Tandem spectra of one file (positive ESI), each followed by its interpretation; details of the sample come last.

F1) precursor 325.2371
strong (>30%): 67.0545 [C5H7+] 81.0701 [C6H9+] 95.0857 [C7H11+] 97.1015 [C7H13+] 121.1015 [C9H13+] 133.1013 [C10H13+] 139.1120 [C9H15O+] 153.0911 167.1068 275.2005 [C18H27O2+ (loss of CH6O2)] 293.2115 [C18H29O3+ (loss of CH4O)]
medium (5-30%): 79.0545 [C6H7+] 93.0701 [C7H9+] 107.0858 [C8H11+] 109.1016 [C8H13+] 119.0859 [C9H11+] 131.0857 [C10H11+] 135.1172 [C10H15+]
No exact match. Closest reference: FA 18:2;O3 ([M+H-H2O]+ 311.2217), shifted by +14.0157 (+CH2). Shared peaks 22, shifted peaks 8. That gives C19H33O4+. The link is tentative. RT = 363 s

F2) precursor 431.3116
strong (>30%): 106.0501 [C3H8NO3+] 145.0611 [C5H9N2O3+]
medium (5-30%): 60.0450 [C2H6NO+] 90.9769 116.0345 [C4H6NO3+] 158.9645 163.0714 [C5H11N2O4+] 226.9518 280.2642 [C18H34NO+] 298.2738 [C18H36NO2+] 326.2684 [C19H36NO3+] 395.2909 [C22H39N2O4+ (loss of 2 H2O)] 413.2993 [C22H41N2O5+ (loss of H2O)]
weak (<5%): 95.0858 135.1174 187.0712 249.7186 251.2373
C22H43N2O6+; most likely C22H42N2O6 as [M+H]+. No structure assigned. Likely class: Carboxylic acids and derivatives. RT = 378 s.
Structure candidates for C22H42N2O6 [M+H]+, most likely first: N-3-hydroxy-13-methyl-hexadecanoyl glycyl-serine, CC(C)CCCCCCCCCCCC(O)CC(=O)NCC(=O)NC(CO)C(=O)O: 0.30; CCCCCCCCCCCCCCC(O)CC(=O)NCC(=O)NC(CO)C(=O)O (in silico): 0.03; CCCC(C)CCCCCCCCCC(O)CC(=O)NCC(=O)NC(CO)C(=O)O: 0.03; not listed: 0.64

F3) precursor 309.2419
strong (>30%): 95.0858 [C7H11+] 121.1014 [C9H13+] 135.1168 [C10H15+] 277.2163 [C18H29O2+ (loss of CH4O)] 309.2407 [C19H33O3+ precursor]
medium (5-30%): 67.0548 [C5H7+] 79.0545 [C6H7+] 81.0700 [C6H9+] 91.0543 [C7H7+] 93.0702 [C7H9+] 107.0857 [C8H11+] 109.1012 [C8H13+] 119.0858 [C9H11+] 149.1325 [C11H17+] 151.1120 [C10H15O+] 165.1276 [C11H17O+] 241.1954 [C18H25+ (loss of CH8O3)] 259.2065 [C18H27O+ (loss of CH6O2)]
The ion is C19H33O3+. Likely class: Fatty Acyls. RT = 349 s

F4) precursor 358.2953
strong (>30%): 295.2270 [C18H31O3+ (loss of C2H9NO)]
medium (5-30%): 109.1016 [C8H13+] 149.1326 [C11H17+] 233.0227 277.2195
The ion is C20H40NO4+. RT = 359 s.
Structure candidates for C20H36O4 [M+NH4]+, most likely first: diethyl (E)-hexadec-7-enedioate, CCOC(=O)CCCCCC=CCCCCCCCC(=O)OCC: 0.12; diethyl (E)-hexadec-8-enedioate, CCOC(=O)CCCCCCC=CCCCCCCC(=O)OCC: 0.07; CCCCCC1OC1CC1OC1CCCCCCCC(=O)OCC: 0.07; diethyl (E)-hexadec-6-enedioate, CCOC(=O)CCCCC=CCCCCCCCCC(=O)OCC: 0.07; diethyl (E)-hexadec-5-enedioate, CCOC(=O)CCCC=CCCCCCCCCCC(=O)OCC: 0.05; not listed: 0.62

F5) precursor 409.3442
strong (>30%): 84.0811 [C5H10N+]
medium (5-30%): 95.0859 [C7H11+] 121.1014 [C9H13+] 130.0864 [C6H12NO2+] 201.1642 [C15H21+] 346.3126 [C23H40NO+ (loss of CH5NO2)] 409.3459 [C24H45N2O3+ precursor]
weak (<5%): 81.0703 107.0857 [C8H11+] 109.1017 119.0859 133.1014 135.1169 147.1134 [C6H15N2O2+] 149.1332 159.1178 161.1332 187.1478
C24H45N2O3+; most likely C24H44N2O3 as [M+H]+. No structure assigned. Likely class: Carboxylic acids and derivatives. RT = 353 s

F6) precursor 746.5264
strong (>30%): 59.0497 [C3H7O+] 131.0705 [C6H11O3+]
medium (5-30%): 103.0759 [C5H11O2+] 117.0908 [C6H13O2+] 130.9244 376.1680 525.5569 548.8878 554.6519 560.0820
weak (<5%): 91.9086
C36H76NO14+; most likely C36H72O14 as [M+NH4]+. No structure assigned. Likely class: Organooxygen compounds. RT = 350 s.
Structure candidates for C36H72O14 [M+NH4]+, most likely first: CC(O)COC(C)COC(C)COC(C)COC(C)COC(C)COC(C)COC(C)COC(C)COC(C)COC(C)COCCC(=O)O: 0.16; not listed: 0.84

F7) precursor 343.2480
strong (>30%): 275.2005 [C18H27O2+ (loss of CH8O3)] 293.2113 [C18H29O3+ (loss of CH6O2)]
medium (5-30%): 67.0548 [C5H7+] 69.0703 [C5H9+] 81.0702 [C6H9+] 93.0703 [C7H9+] 95.0859 [C7H11+] 107.0857 [C8H11+] 109.1012 [C8H13+] 121.1017 [C9H13+] 131.0859 [C10H11+] 133.1014 [C10H13+] 153.0917 [C9H13O2+] 167.1069 [C10H15O2+] 257.1895 [C18H25O+ (loss of CH10O4)] 294.2135 325.2390 [C19H33O4+ (loss of H2O)]
weak (<5%): 139.1118 [C9H15O+]
C19H35O5+; most likely C19H34O5 as [M+H]+. No structure assigned. RT = 363 s.
Structure candidates for C19H34O5 [M+H]+, most likely first: 13-Hydroxy-9-methoxy-10-oxo-11-octadecenoic acid, CCCCCC(O)C=CC(=O)C(CCCCCCCC(=O)O)OC: 0.09; not listed: 0.91

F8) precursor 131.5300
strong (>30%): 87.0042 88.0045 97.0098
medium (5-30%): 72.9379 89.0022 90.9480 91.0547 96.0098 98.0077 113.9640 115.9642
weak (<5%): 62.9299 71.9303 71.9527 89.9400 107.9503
Not annotated. RT = 360 s

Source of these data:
Organism: Rattus norvegicus
Mass spectrometer: Q Exactive
Preparation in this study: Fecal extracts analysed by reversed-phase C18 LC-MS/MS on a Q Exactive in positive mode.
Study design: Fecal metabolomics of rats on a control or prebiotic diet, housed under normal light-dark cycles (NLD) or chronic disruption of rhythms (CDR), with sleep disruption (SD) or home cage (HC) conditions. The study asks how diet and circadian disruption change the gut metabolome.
Treatment: prebiotic diet
Material: feces
Dataset: ONR Primary - Rat - fecal
